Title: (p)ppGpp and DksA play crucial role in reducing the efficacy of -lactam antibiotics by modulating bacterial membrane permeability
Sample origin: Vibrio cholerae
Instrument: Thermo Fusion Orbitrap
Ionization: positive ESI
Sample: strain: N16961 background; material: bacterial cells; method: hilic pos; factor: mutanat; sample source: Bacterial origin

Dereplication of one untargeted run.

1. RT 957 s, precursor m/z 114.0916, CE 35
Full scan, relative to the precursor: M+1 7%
114.0919:100 (C6H12NO+ precursor),
97.0650:3 (C6H9O+ (NH3 lost)),
96.0812:7 (C6H10N+ (H2O lost)),
95.0495:1,
85.0858:1,
79.0547:17 (C6H7+ (H2O + NH3 lost)),
72.0810:1 (C4H10N+ (C2H2O lost)),
69.0703:10 (C5H9+ (CH3NO lost)),
68.0498:2 (C4H6N+ (C2H6O lost)),
67.0545:3 (C5H7+ (CH5NO lost)),
64.0568:1,
55.0545:1 (C4H7+ (C2H5NO lost))
ID: Ion formula C6H12NO+; adduct and structure open. Confidence 1.00.

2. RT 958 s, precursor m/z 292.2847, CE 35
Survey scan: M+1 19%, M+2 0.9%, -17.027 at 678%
135.1021:7 (C6H15O3+ (C10H23N lost)),
117.0915:12 (C6H13O2+ (C10H25NO lost)),
85.1016:38 (C6H13+),
71.0859:43 (C5H11+),
59.0495:100 (C3H7O+),
57.0702:37 (C4H9+)
ID: Likely formula C16H34O3 ([M+NH4]+, ion C16H38NO3+). Confidence 0.95.

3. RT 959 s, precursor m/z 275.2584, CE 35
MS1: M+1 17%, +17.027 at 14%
117.0915:9 (C6H13O2+ (C10H22O lost)),
85.1017:53 (C6H13+ (C10H22O3 lost)),
71.0860:64 (C5H11+),
69.0701:5 (C5H9+),
59.0495:100 (C3H7O+),
57.0703:31 (C4H9+)
ID: Likely formula C16H34O3 ([M+H]+, ion C16H35O3+). Confidence 0.99.
Ranked candidates for C16H34O3 [M+H]+: 1-(1-decoxypropan-2-yloxy)propan-2-ol, CCCCCCCCCCOCC(C)OCC(C)O: 0.11 | CC(C)CCCC(C)CCOCC(C)OCC(C)O (in silico): 0.08 | other: 0.81

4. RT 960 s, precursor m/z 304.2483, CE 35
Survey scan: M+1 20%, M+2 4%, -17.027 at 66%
199.1696:12 (C12H23O2+ (C4H11NO2 lost)),
187.7851:4,
156.1110:5,
114.8938:4,
112.8960:7,
111.1173:100 (C8H15+ (C8H19NO4 lost)),
103.0212:4,
83.0859:6 (C6H11+),
69.0703:86 (C5H9+),
55.0545:8 (C4H7+),
51.0323:4
ID: [M+NH4]+ of C16H30O4: 2,2,4-Trimethyl-1,3-pentadienol diisobutyrate, CC(C)C(=O)OCC(C)(C)C(OC(=O)C(C)C)C(C)C. Likely class: Carboxylic acids and derivatives. Confidence 0.90.
Ranked candidates for C16H30O4 [M+NH4]+: 2,2,4-Trimethyl-1,3-pentadienol diisobutyrate, CC(C)C(=O)OCC(C)(C)C(OC(=O)C(C)C)C(C)C: 0.90 | other: 0.10

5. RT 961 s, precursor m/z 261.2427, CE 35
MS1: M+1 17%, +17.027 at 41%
190.7888:4,
160.9017:6,
112.8961:17,
103.0759:57 (C5H11O2+ (C10H22O lost)),
85.1016:34 (C6H13+ (C9H20O3 lost)),
71.0860:54 (C5H11+ (C10H22O3 lost)),
59.0495:100 (C3H7O+),
57.0703:21 (C4H9+)
ID: Likely formula C15H32O3 ([M+H]+, ion C15H33O3+). Likely class: Organooxygen compounds. Confidence 0.97.
Ranked candidates for C15H32O3 [M+H]+: 1-[2-(2-methoxyethoxy)ethoxy]decane, CCCCCCCCCCOCCOCCOC: 0.45 | other: 0.55

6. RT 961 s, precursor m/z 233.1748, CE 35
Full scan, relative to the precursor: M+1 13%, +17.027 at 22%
192.8979:9,
128.9697:9,
59.0494:36 (C3H7O+ (C9H18O3 lost)),
57.0338:100 (C3H5O+ (C9H20O3 lost))
ID: Ion formula C12H25O4+; adduct and structure open. Confidence 0.96.
Ranked candidates: Tetrapropylene glycol, CC(O)COC(C)COC(C)COC(C)CO as [M+H-H2O]+: 0.04 | CC=COC(C)COCC(C)OCC(C)O as [M+H]+ (in silico): 0.04 | 3-[3-(3-prop-2-enoxypropoxy)propoxy]propan-1-ol, C=CCOCCCOCCCOCCCO as [M+H]+: 0.04 | other: 0.88

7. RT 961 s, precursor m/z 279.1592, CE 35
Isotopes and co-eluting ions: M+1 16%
219.0584:8,
201.0468:5,
149.0240:100 (C8H5O3+ (C8H18O lost)),
121.0289:4 (C7H5O2+ (C9H18O2 lost)),
103.0759:17 (C5H11O2+ (C11H12O2 lost)),
85.1017:7 (C6H13+ (C10H10O4 lost)),
71.0860:9 (C5H11+),
59.0496:27 (C3H7O+),
57.0703:20 (C4H9+)
ID: Ion formula C16H23O4+; adduct and structure open. Likely class: Benzene and substituted derivatives. Confidence 1.00.
Ranked candidates for C16H22O4 [M+H]+: Dibutyl phthalate, CCCCOC(=O)c1ccccc1C(=O)OCCCC: 0.30 | Octyl hydrogen phthalate, CCCCCCCCOC(=O)c1ccccc1C(=O)O: 0.07 | Diisobutyl phthalate, CC(C)COC(=O)c1ccccc1C(=O)OCC(C)C: 0.05 | other: 0.58

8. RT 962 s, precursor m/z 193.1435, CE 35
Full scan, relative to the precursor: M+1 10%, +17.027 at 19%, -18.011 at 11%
113.1487:4,
77.0995:4,
77.0752:4,
59.0495:100 (C3H7O+ (C6H14O3 lost)),
57.0337:8 (C3H5O+ (C6H16O3 lost))
ID: Ion formula C9H21O4+; adduct and structure open. Confidence 0.94.
Ranked candidates for C9H20O4 [M+H]+: 2-[2-(2-hydroxypropoxy)propoxy]propan-1-ol, CC(O)COC(C)COC(C)CO: 0.20 | CC(CO)OCCCOCCCO (in silico): 0.04 | CCOCCC(OCC)OCCO (in silico): 0.03 | other: 0.73

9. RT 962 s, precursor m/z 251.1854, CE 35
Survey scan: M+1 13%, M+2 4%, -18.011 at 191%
213.9669:6,
210.8069:6,
190.0492:6,
176.8755:8,
112.8963:7,
94.9296:6,
59.0495:100 (C3H7O+ (C9H20O4 lost)),
57.0337:17 (C3H5O+ (C9H22O4 lost)),
50.0132:5
ID: Ion formula C12H27O5+; adduct and structure open. Another ion of the same compound would help confirm this. Confidence 0.91.

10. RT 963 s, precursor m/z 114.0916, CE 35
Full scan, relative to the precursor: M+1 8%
114.0919:100 (C6H12NO+ precursor),
97.0652:2 (C6H9O+ (NH3 lost)),
96.0813:7 (C6H10N+ (H2O lost)),
95.0494:1,
86.0967:1 (C5H12N+ (CO lost)),
79.0547:16 (C6H7+ (H2O + NH3 lost)),
69.0703:12 (C5H9+ (CH3NO lost)),
68.0498:1 (C4H6N+ (C2H6O lost)),
67.0545:2 (C5H7+ (CH5NO lost)),
55.0546:1 (C4H7+ (C2H5NO lost))
ID: Ion formula C6H12NO+; adduct and structure open. Confidence 1.00.

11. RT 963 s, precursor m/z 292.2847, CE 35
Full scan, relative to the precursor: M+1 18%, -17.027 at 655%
135.1023:8 (C6H15O3+ (C10H23N lost)),
117.0916:15 (C6H13O2+ (C10H25NO lost)),
85.1017:41 (C6H13+),
71.0860:51 (C5H11+),
59.0495:100 (C3H7O+),
57.0703:46 (C4H9+)
ID: Likely formula C16H34O3 ([M+NH4]+, ion C16H38NO3+). Confidence 0.95.

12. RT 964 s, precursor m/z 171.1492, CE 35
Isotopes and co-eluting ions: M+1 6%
171.1497:51 (C9H19N2O+ precursor),
101.0017:24,
89.0713:54 (C3H9N2O+ (C6H10 lost)),
83.0858:41 (C6H11+ (C3H8N2O lost)),
72.0446:100 (C3H6NO+ (C6H13N lost)),
69.0703:31 (C5H9+ (C4H10N2O lost)),
55.0545:43 (C4H7+ (C5H12N2O lost))
ID: Likely formula C9H18N2O ([M+H]+, ion C9H19N2O+). Confidence 0.87.
Ranked candidates for C9H18N2O [M+H]+: 3-Cyclohexyl-1,1-dimethylurea, CN(C)C(=O)NC1CCCCC1: 0.13 | other: 0.87

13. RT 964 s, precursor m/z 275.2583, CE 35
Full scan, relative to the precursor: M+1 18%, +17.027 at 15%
117.0917:7 (C6H13O2+ (C10H22O lost)),
85.1017:52 (C6H13+ (C10H22O3 lost)),
71.0860:69 (C5H11+),
59.0495:100 (C3H7O+),
57.0702:28 (C4H9+)
ID: Likely formula C16H34O3 ([M+H]+, ion C16H35O3+). Confidence 0.99.
Ranked candidates for C16H34O3 [M+H]+: 1-(1-decoxypropan-2-yloxy)propan-2-ol, CCCCCCCCCCOCC(C)OCC(C)O: 0.11 | CC(C)CCCC(C)CCOCC(C)OCC(C)O (in silico): 0.08 | other: 0.81

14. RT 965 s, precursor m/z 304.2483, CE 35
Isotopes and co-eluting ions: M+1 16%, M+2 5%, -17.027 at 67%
199.1696:14 (C12H23O2+ (C4H11NO2 lost)),
112.8962:6,
111.1174:100 (C8H15+ (C8H19NO4 lost)),
69.0703:74 (C5H9+)
ID: [M+NH4]+ of C16H30O4: 2,2,4-Trimethyl-1,3-pentadienol diisobutyrate, CC(C)C(=O)OCC(C)(C)C(OC(=O)C(C)C)C(C)C. Confidence 0.91.
Ranked candidates for C16H30O4 [M+NH4]+: 2,2,4-Trimethyl-1,3-pentadienol diisobutyrate, CC(C)C(=O)OCC(C)(C)C(OC(=O)C(C)C)C(C)C: 0.91 | other: 0.09

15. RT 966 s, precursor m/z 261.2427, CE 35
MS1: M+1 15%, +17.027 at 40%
147.0184:4,
112.8960:16,
103.0759:51 (C5H11O2+ (C10H22O lost)),
98.1333:4,
85.1016:33 (C6H13+ (C9H20O3 lost)),
71.0860:40 (C5H11+ (C10H22O3 lost)),
59.0495:100 (C3H7O+),
57.0703:33 (C4H9+)
ID: Likely formula C15H32O3 ([M+H]+, ion C15H33O3+). Likely class: Organooxygen compounds. Confidence 0.97.
Ranked candidates for C15H32O3 [M+H]+: 1-[2-(2-methoxyethoxy)ethoxy]decane, CCCCCCCCCCOCCOCCOC: 0.45 | other: 0.55

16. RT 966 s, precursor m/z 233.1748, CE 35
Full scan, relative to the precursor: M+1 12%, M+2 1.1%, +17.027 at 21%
202.8912:9,
148.9877:9,
59.0494:37 (C3H7O+ (C9H18O3 lost)),
57.0339:100 (C3H5O+ (C9H20O3 lost))
ID: Ion formula C12H25O4+; adduct and structure open. Confidence 0.97.
Ranked candidates: CC=COCC(C)OCC(C)OCC(C)O as [M+H]+: 0.05 | Tetrapropylene glycol, CC(O)COC(C)COC(C)COC(C)CO as [M+H-H2O]+: 0.05 | 3-[3-(3-prop-2-enoxypropoxy)propoxy]propan-1-ol, C=CCOCCCOCCCOCCCO as [M+H]+: 0.04 | CC=COC(C)COCC(C)OCC(C)O as [M+H]+ (in silico): 0.04 | other: 0.82

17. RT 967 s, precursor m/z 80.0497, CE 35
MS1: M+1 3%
80.0499:100 (C5H6N+ precursor),
63.9980:2,
60.9639:2,
57.9614:2,
53.9983:2,
53.0388:9 (C4H5+ (HCN lost))
ID: Ion formula C5H6N+; adduct and structure open. Possibly formed in the source. Confidence 0.95.

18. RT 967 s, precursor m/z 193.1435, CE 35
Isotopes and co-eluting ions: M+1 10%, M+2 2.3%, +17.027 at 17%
182.9845:4,
67.0169:4,
59.0495:100 (C3H7O+ (C6H14O3 lost)),
57.0337:7 (C3H5O+ (C6H16O3 lost))
ID: Ion formula C9H21O4+; adduct and structure open. Confidence 0.91.
Ranked candidates for C9H20O4 [M+H]+: 2-[2-(2-hydroxypropoxy)propoxy]propan-1-ol, CC(O)COC(C)COC(C)CO: 0.20 | CC(CO)OCCCOCCCO (in silico): 0.04 | other: 0.76

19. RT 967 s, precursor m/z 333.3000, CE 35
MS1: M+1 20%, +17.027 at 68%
266.8745:57,
255.1505:57,
88.9811:51,
59.0494:100 (C3H7O+),
57.0701:67 (C4H9+)
ID: Ion formula C19H41O4+; adduct and structure open. Confidence 0.93.

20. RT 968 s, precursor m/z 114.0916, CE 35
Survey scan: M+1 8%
114.0919:100 (C6H12NO+ precursor),
101.0862:1,
97.0651:2 (C6H9O+ (NH3 lost)),
96.0813:8 (C6H10N+ (H2O lost)),
95.0496:2,
86.0966:2 (C5H12N+ (CO lost)),
86.0462:1,
79.0547:16 (C6H7+ (H2O + NH3 lost)),
72.0809:1 (C4H10N+ (C2H2O lost)),
69.0703:13 (C5H9+ (CH3NO lost)),
68.0497:1 (C4H6N+ (C2H6O lost)),
67.0546:2 (C5H7+ (CH5NO lost)),
55.0606:1,
55.0544:1 (C4H7+ (C2H5NO lost))
ID: Ion formula C6H12NO+; adduct and structure open. Confidence 1.00.

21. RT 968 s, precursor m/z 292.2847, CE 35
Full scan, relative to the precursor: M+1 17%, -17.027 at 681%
135.1021:7 (C6H15O3+ (C10H23N lost)),
117.0914:13 (C6H13O2+ (C10H25NO lost)),
85.1016:41 (C6H13+),
71.0859:46 (C5H11+),
59.0495:100 (C3H7O+),
57.0703:46 (C4H9+)
ID: Likely formula C16H34O3 ([M+NH4]+, ion C16H38NO3+). Confidence 0.95.

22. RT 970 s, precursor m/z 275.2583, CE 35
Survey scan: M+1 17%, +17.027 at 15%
117.0916:6 (C6H13O2+ (C10H22O lost)),
85.1017:50 (C6H13+ (C10H22O3 lost)),
71.0860:62 (C5H11+),
69.0702:5 (C5H9+),
59.0495:100 (C3H7O+),
57.0703:31 (C4H9+)
ID: Likely formula C16H34O3 ([M+H]+, ion C16H35O3+). Confidence 0.99.
Ranked candidates for C16H34O3 [M+H]+: 1-(1-decoxypropan-2-yloxy)propan-2-ol, CCCCCCCCCCOCC(C)OCC(C)O: 0.11 | CC(C)CCCC(C)CCOCC(C)OCC(C)O (in silico): 0.08 | other: 0.81

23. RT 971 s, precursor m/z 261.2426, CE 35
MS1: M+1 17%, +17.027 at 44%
121.0867:5 (C5H13O3+ (C10H20 lost)),
112.8960:14,
103.0759:50 (C5H11O2+ (C10H22O lost)),
97.9023:4,
85.1017:27 (C6H13+ (C9H20O3 lost)),
71.0860:46 (C5H11+ (C10H22O3 lost)),
59.0496:100 (C3H7O+),
57.0703:29 (C4H9+)
ID: Likely formula C15H32O3 ([M+H]+, ion C15H33O3+). Likely class: Organooxygen compounds. Confidence 0.97.
Ranked candidates for C15H32O3 [M+H]+: 1-[2-(2-methoxyethoxy)ethoxy]decane, CCCCCCCCCCOCCOCCOC: 0.45 | other: 0.55

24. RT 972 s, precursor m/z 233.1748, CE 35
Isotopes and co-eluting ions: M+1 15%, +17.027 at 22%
229.0537:9,
87.9291:9,
59.0494:39 (C3H7O+ (C9H18O3 lost)),
57.0339:100 (C3H5O+ (C9H20O3 lost))
ID: Ion formula C12H25O4+; adduct and structure open. Confidence 0.93.
Ranked candidates: Tetrapropylene glycol, CC(O)COC(C)COC(C)COC(C)CO as [M+H-H2O]+: 0.12 | 3-[3-(3-prop-2-enoxypropoxy)propoxy]propan-1-ol, C=CCOCCCOCCCOCCCO as [M+H]+: 0.06 | other: 0.82

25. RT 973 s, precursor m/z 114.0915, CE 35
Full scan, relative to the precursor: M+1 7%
114.0919:100 (C6H12NO+ precursor),
97.0652:2 (C6H9O+ (NH3 lost)),
96.0813:8 (C6H10N+ (H2O lost)),
95.9593:1,
95.0497:2,
80.0296:1,
79.0547:15 (C6H7+ (H2O + NH3 lost)),
72.0811:2 (C4H10N+ (C2H2O lost)),
69.0703:14 (C5H9+ (CH3NO lost)),
68.0497:2 (C4H6N+ (C2H6O lost)),
67.0545:2 (C5H7+ (CH5NO lost)),
55.9892:1,
55.0545:1 (C4H7+ (C2H5NO lost))
ID: Ion formula C6H12NO+; adduct and structure open. Confidence 1.00.

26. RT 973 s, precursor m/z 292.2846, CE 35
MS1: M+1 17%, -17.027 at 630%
135.1022:9 (C6H15O3+ (C10H23N lost)),
117.0916:12 (C6H13O2+ (C10H25NO lost)),
85.1017:38 (C6H13+),
71.0860:44 (C5H11+),
59.0495:100 (C3H7O+),
57.0703:41 (C4H9+)
ID: Likely formula C16H34O3 ([M+NH4]+, ion C16H38NO3+). Confidence 0.95.

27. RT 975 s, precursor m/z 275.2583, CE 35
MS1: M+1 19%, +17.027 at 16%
117.0917:7 (C6H13O2+ (C10H22O lost)),
85.1017:52 (C6H13+ (C10H22O3 lost)),
71.0860:59 (C5H11+),
69.0702:4 (C5H9+),
59.0495:100 (C3H7O+),
57.0703:31 (C4H9+)
ID: Likely formula C16H34O3 ([M+H]+, ion C16H35O3+). Confidence 0.99.
Ranked candidates for C16H34O3 [M+H]+: 1-(1-decoxypropan-2-yloxy)propan-2-ol, CCCCCCCCCCOCC(C)OCC(C)O: 0.11 | CC(C)CCCC(C)CCOCC(C)OCC(C)O (in silico): 0.08 | other: 0.81

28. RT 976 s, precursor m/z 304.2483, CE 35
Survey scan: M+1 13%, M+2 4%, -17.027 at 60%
199.1698:14 (C12H23O2+ (C4H11NO2 lost)),
112.8961:5,
111.1174:100 (C8H15+ (C8H19NO4 lost)),
104.1288:4,
69.0703:83 (C5H9+),
55.0546:5 (C4H7+)
ID: [M+NH4]+ of C16H30O4: 2,2,4-Trimethyl-1,3-pentadienol diisobutyrate, CC(C)C(=O)OCC(C)(C)C(OC(=O)C(C)C)C(C)C. Likely class: Carboxylic acids and derivatives. Confidence 0.91.
Ranked candidates for C16H30O4 [M+NH4]+: 2,2,4-Trimethyl-1,3-pentadienol diisobutyrate, CC(C)C(=O)OCC(C)(C)C(OC(=O)C(C)C)C(C)C: 0.91 | other: 0.09

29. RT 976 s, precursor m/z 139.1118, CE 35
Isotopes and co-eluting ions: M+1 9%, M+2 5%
139.1123:77 (C9H15O+ precursor),
118.1040:10,
91.9126:10,
84.0471:11,
81.8829:12,
69.0339:100 (C4H5O+ (C5H10 lost))
ID: Ion formula C9H15O+; adduct and structure open. Confidence 1.00.
Ranked candidates for C9H14O [M+H]+: Isophorone, CC1=CC(=O)CC(C)(C)C1: 0.34 | other: 0.66

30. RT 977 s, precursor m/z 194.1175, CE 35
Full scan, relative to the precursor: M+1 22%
194.1181:84 (C11H16NO2+ precursor),
149.9806:27,
135.0445:100 (C8H7O2+ (C3H9N lost)),
107.0495:44 (C7H7O+ (C4H9NO lost)),
87.9159:19,
87.0839:17,
59.0493:70 (C3H7O+ (C8H9NO lost)),
58.0654:36 (C3H8N+ (C8H8O2 lost))
ID: Ion formula C11H16NO2+; adduct and structure open. Confidence 1.00.
Ranked candidates for C11H16NO2 [M]+: (4-carboxyphenyl)methyl-trimethylazanium, C[N+](C)(C)Cc1ccc(C(=O)O)cc1: 0.33 | other: 0.67
